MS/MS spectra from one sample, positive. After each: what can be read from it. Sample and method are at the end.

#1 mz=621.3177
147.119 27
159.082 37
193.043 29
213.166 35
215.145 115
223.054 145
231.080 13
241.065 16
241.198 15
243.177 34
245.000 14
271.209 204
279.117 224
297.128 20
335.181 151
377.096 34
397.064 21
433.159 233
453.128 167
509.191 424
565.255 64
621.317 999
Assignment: Ion C33H51O7P2+, likely [M+H]+ of C33H50O7P2; structure open. Likely class: Benzene and substituted derivatives. (p = 0.96). tR 50.2 min.
Candidates for C33H50O7P2 [M+H]+, with the chance of each: CC(C)(C)c1ccc(OP2OCC3(CO2)COP(=O)(Oc2ccc(C(C)(C)C)cc2C(C)(C)C)OC3)c(C(C)(C)C)c1 0.30; CC(C)(C)c1ccc(OP2(=O)OCC3(CO2)COP(=O)(c2ccc(C(C)(C)C)cc2C(C)(C)C)OC3)c(C(C)(C)C)c1 (in silico) 0.04; other 0.66
Peak assignments: 147.119 C11H15+; 159.082 C11H11O+; 213.166 C16H21+; 215.145 C15H19O+; 223.054 C11H12O3P+; 243.177 C17H23O+; 271.209 C19H27O+; 279.117 C15H20O3P+; 297.128 C15H22O4P+; 335.181 C19H28O3P+; 377.096 C15H23O7P2+; 397.064 C17H19O7P2+; 433.159 C19H31O7P2+ loss of C14H20; 453.128 C21H27O7P2+ loss of C12H24; 509.191 C25H35O7P2+ loss of C8H16; 565.255 C29H43O7P2+ loss of C4H8; 621.317 C33H51O7P2+ precursor

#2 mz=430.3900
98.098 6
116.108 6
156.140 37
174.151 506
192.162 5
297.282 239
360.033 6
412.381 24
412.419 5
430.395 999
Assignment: Ion formula C25H52NO4+; adduct and structure open. Likely class: Fatty Acyls. (p = 0.97). tR 50.4 min.
Peak assignments: 156.140 C9H18NO+; 174.151 C9H20NO2+; 297.282 C19H37O2+ loss of C6H15NO2; 430.395 C25H52NO4+ precursor

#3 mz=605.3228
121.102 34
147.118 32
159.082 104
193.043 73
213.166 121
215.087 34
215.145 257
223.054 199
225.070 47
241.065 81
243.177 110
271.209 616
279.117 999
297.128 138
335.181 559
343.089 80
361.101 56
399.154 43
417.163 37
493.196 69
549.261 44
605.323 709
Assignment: Bis (2,4-di-tert-butylphenyl) pentaerythritol diphosphite, CC(C)(C)c1ccc(OP2OCC3(CO2)COP(Oc2ccc(C(C)(C)C)cc2C(C)(C)C)OC3)c(C(C)(C)C)c1 or a close isomer (C33H50O6P2, [M+H]+). Likely class: Benzene and substituted derivatives. (p = 0.91). tR 50.5 min.
Candidates for C33H50O6P2 [M+H]+, with the chance of each: Bis (2,4-di-tert-butylphenyl) pentaerythritol diphosphite, CC(C)(C)c1ccc(OP2OCC3(CO2)COP(Oc2ccc(C(C)(C)C)cc2C(C)(C)C)OC3)c(C(C)(C)C)c1 0.41; other 0.59
Peak assignments: 159.082 C11H11O+; 213.166 C16H21+; 215.145 C15H19O+; 223.054 C11H12O3P+; 225.070 C11H14O3P+; 243.177 C17H23O+; 271.209 C19H27O+; 279.117 C15H20O3P+; 335.181 C19H28O3P+; 343.089 C15H21O5P2+; 361.101 C15H23O6P2+; 399.154 C19H29O5P2+; 493.196 C25H35O6P2+ loss of C8H16; 549.261 C29H43O6P2+ loss of C4H8; 605.323 C33H51O6P2+ precursor

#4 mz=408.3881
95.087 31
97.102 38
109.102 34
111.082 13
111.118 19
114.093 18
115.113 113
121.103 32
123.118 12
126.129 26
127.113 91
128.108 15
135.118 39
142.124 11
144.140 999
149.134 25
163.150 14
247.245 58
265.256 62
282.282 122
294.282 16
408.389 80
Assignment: Ion formula C26H50NO2+; adduct and structure open. (p = 0.92). tR 50.7 min.
Peak assignments: 115.113 C7H15O+; 127.113 C8H15O+; 144.140 C8H18NO+; 247.245 C18H31+ loss of C8H19NO2; 265.256 C18H33O+ loss of C8H17NO; 282.282 C18H36NO+ loss of C8H14O; 408.389 C26H50NO2+ precursor

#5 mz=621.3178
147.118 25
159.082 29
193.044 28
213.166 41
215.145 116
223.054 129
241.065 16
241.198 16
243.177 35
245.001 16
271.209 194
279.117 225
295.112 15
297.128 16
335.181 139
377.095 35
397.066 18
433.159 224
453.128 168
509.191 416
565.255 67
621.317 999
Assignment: Ion C33H51O7P2+, likely [M+H]+ of C33H50O7P2; structure open. Likely class: Benzene and substituted derivatives. (p = 0.96). tR 51.2 min.
Candidates for C33H50O7P2 [M+H]+, with the chance of each: CC(C)(C)c1ccc(OP2OCC3(CO2)COP(=O)(Oc2ccc(C(C)(C)C)cc2C(C)(C)C)OC3)c(C(C)(C)C)c1 0.30; CC(C)(C)c1ccc(OP2(=O)OCC3(CO2)COP(=O)(c2ccc(C(C)(C)C)cc2C(C)(C)C)OC3)c(C(C)(C)C)c1 (in silico) 0.04; other 0.66
Peak assignments: 147.118 C11H15+; 159.082 C11H11O+; 213.166 C16H21+; 215.145 C15H19O+; 223.054 C11H12O3P+; 243.177 C17H23O+; 271.209 C19H27O+; 279.117 C15H20O3P+; 335.181 C19H28O3P+; 377.095 C15H23O7P2+; 397.066 C17H19O7P2+; 433.159 C19H31O7P2+ loss of C14H20; 453.128 C21H27O7P2+ loss of C12H24; 509.191 C25H35O7P2+ loss of C8H16; 565.255 C29H43O7P2+ loss of C4H8; 621.317 C33H51O7P2+ precursor

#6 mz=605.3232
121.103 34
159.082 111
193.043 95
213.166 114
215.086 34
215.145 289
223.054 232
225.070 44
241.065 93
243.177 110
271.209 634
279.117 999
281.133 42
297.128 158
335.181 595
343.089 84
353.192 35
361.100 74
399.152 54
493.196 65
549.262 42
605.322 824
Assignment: Bis (2,4-di-tert-butylphenyl) pentaerythritol diphosphite, CC(C)(C)c1ccc(OP2OCC3(CO2)COP(Oc2ccc(C(C)(C)C)cc2C(C)(C)C)OC3)c(C(C)(C)C)c1 or a close isomer (C33H50O6P2, [M+H]+). Likely class: Benzene and substituted derivatives. (p = 0.91). tR 51.7 min.
Candidates for C33H50O6P2 [M+H]+, with the chance of each: Bis (2,4-di-tert-butylphenyl) pentaerythritol diphosphite, CC(C)(C)c1ccc(OP2OCC3(CO2)COP(Oc2ccc(C(C)(C)C)cc2C(C)(C)C)OC3)c(C(C)(C)C)c1 0.41; other 0.59
Peak assignments: 159.082 C11H11O+; 213.166 C16H21+; 215.145 C15H19O+; 223.054 C11H12O3P+; 225.070 C11H14O3P+; 243.177 C17H23O+; 271.209 C19H27O+; 279.117 C15H20O3P+; 281.133 C15H22O3P+; 335.181 C19H28O3P+; 343.089 C15H21O5P2+; 361.100 C15H23O6P2+; 399.152 C19H29O5P2+; 493.196 C25H35O6P2+ loss of C8H16; 549.262 C29H43O6P2+ loss of C4H8; 605.322 C33H51O6P2+ precursor

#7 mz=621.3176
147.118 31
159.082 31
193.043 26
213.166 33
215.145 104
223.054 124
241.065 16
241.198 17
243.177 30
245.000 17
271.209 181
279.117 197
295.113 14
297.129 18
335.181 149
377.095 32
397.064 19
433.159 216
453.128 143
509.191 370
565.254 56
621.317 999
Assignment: Ion C33H51O7P2+, likely [M+H]+ of C33H50O7P2; structure open. Likely class: Benzene and substituted derivatives. (p = 0.96). tR 52.3 min.
Candidates for C33H50O7P2 [M+H]+, with the chance of each: CC(C)(C)c1ccc(OP2OCC3(CO2)COP(=O)(Oc2ccc(C(C)(C)C)cc2C(C)(C)C)OC3)c(C(C)(C)C)c1 0.30; CC(C)(C)c1ccc(OP2(=O)OCC3(CO2)COP(=O)(c2ccc(C(C)(C)C)cc2C(C)(C)C)OC3)c(C(C)(C)C)c1 (in silico) 0.04; other 0.66
Peak assignments: 147.118 C11H15+; 159.082 C11H11O+; 213.166 C16H21+; 215.145 C15H19O+; 223.054 C11H12O3P+; 241.065 C11H14O4P+; 241.198 C18H25+; 243.177 C17H23O+; 245.000 C5H11O7P2+; 271.209 C19H27O+; 279.117 C15H20O3P+; 297.129 C15H22O4P+; 335.181 C19H28O3P+; 377.095 C15H23O7P2+; 397.064 C17H19O7P2+; 433.159 C19H31O7P2+ loss of C14H20; 453.128 C21H27O7P2+ loss of C12H24; 509.191 C25H35O7P2+ loss of C8H16; 565.254 C29H43O7P2+ loss of C4H8; 621.317 C33H51O7P2+ precursor

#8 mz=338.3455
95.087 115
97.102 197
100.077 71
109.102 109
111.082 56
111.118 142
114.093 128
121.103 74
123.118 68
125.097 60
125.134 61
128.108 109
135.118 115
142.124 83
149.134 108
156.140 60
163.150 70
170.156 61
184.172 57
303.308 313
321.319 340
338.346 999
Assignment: Ion C22H44NO+, likely [M+H]+ of C22H43NO; structure open. Likely class: Fatty Acyls. (p = 0.97). tR 52.6 min.
Peak assignments: 95.087 C7H11+; 97.102 C7H13+; 100.077 C5H10NO+; 109.102 C8H13+; 111.082 C7H11O+; 111.118 C8H15+; 114.093 C6H12NO+; 121.103 C9H13+; 123.118 C9H15+; 125.097 C8H13O+; 125.134 C9H17+; 128.108 C7H14NO+; 135.118 C10H15+; 142.124 C8H16NO+ loss of C14H28; 149.134 C11H17+ loss of C11H27NO; 156.140 C9H18NO+ loss of C13H26; 163.150 C12H19+ loss of C10H25NO; 170.156 C10H20NO+ loss of C12H24; 184.172 C11H22NO+ loss of C11H22; 303.308 C22H39+ loss of H2O + NH3; 321.319 C22H41O+ loss of NH3; 338.346 C22H44NO+ precursor

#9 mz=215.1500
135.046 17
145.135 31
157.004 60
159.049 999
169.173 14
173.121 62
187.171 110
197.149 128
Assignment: Not annotated. tR 52.9 min.

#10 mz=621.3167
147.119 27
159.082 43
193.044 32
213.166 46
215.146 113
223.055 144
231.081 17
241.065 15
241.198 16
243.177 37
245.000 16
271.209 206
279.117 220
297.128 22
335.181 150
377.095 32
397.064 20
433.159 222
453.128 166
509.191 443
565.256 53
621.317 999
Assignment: Ion C33H51O7P2+, likely [M+H]+ of C33H50O7P2; structure open. Likely class: Benzene and substituted derivatives. (p = 0.96). tR 53.3 min.
Candidates for C33H50O7P2 [M+H]+, with the chance of each: CC(C)(C)c1ccc(OP2OCC3(CO2)COP(=O)(Oc2ccc(C(C)(C)C)cc2C(C)(C)C)OC3)c(C(C)(C)C)c1 0.30; CC(C)(C)c1ccc(OP2(=O)OCC3(CO2)COP(=O)(c2ccc(C(C)(C)C)cc2C(C)(C)C)OC3)c(C(C)(C)C)c1 (in silico) 0.04; other 0.66
Peak assignments: 147.119 C11H15+; 159.082 C11H11O+; 213.166 C16H21+; 215.146 C15H19O+; 223.055 C11H12O3P+; 243.177 C17H23O+; 271.209 C19H27O+; 279.117 C15H20O3P+; 297.128 C15H22O4P+; 335.181 C19H28O3P+; 377.095 C15H23O7P2+; 397.064 C17H19O7P2+; 433.159 C19H31O7P2+ loss of C14H20; 453.128 C21H27O7P2+ loss of C12H24; 509.191 C25H35O7P2+ loss of C8H16; 565.256 C29H43O7P2+ loss of C4H8; 621.317 C33H51O7P2+ precursor

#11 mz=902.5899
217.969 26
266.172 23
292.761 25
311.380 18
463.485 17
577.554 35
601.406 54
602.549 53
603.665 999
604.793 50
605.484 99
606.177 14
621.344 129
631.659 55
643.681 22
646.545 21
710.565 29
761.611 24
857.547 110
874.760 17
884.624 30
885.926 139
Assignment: Unknown. tR 53.3 min.

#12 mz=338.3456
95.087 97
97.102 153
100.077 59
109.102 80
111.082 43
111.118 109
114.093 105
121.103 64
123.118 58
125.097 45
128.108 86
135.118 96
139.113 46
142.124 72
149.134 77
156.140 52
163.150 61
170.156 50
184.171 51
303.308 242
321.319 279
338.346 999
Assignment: Ion C22H44NO+, likely [M+H]+ of C22H43NO; structure open. Likely class: Fatty Acyls. (p = 0.97). tR 53.6 min.
Peak assignments: 95.087 C7H11+; 97.102 C7H13+; 100.077 C5H10NO+; 109.102 C8H13+; 111.082 C7H11O+; 111.118 C8H15+; 114.093 C6H12NO+; 121.103 C9H13+; 123.118 C9H15+; 125.097 C8H13O+; 128.108 C7H14NO+; 135.118 C10H15+; 139.113 C9H15O+ loss of C13H29N; 142.124 C8H16NO+ loss of C14H28; 149.134 C11H17+ loss of C11H27NO; 156.140 C9H18NO+ loss of C13H26; 163.150 C12H19+ loss of C10H25NO; 170.156 C10H20NO+ loss of C12H24; 184.171 C11H22NO+ loss of C11H22; 303.308 C22H39+ loss of H2O + NH3; 321.319 C22H41O+ loss of NH3; 338.346 C22H44NO+ precursor

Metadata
Organism or sample type: Mus musculus
Acquired on: LTQ Orbitrap Velos
Preparation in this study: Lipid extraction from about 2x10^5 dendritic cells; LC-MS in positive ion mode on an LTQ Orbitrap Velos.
Study design: Lipidomics of mouse dendritic cells infected with wild-type West Nile virus (NY strain), compared with mock-inoculated and untreated cells. Cells were sampled over a time course from 0 to 24 hours with two biological replicates per condition.
Time: 24 h
Treatment: mock inoculum
Material: dendritic cells
Method: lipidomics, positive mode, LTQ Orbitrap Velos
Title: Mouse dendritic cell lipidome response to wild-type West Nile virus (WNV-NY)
Keywords: omics, proteomics, West Nile virus
MassIVE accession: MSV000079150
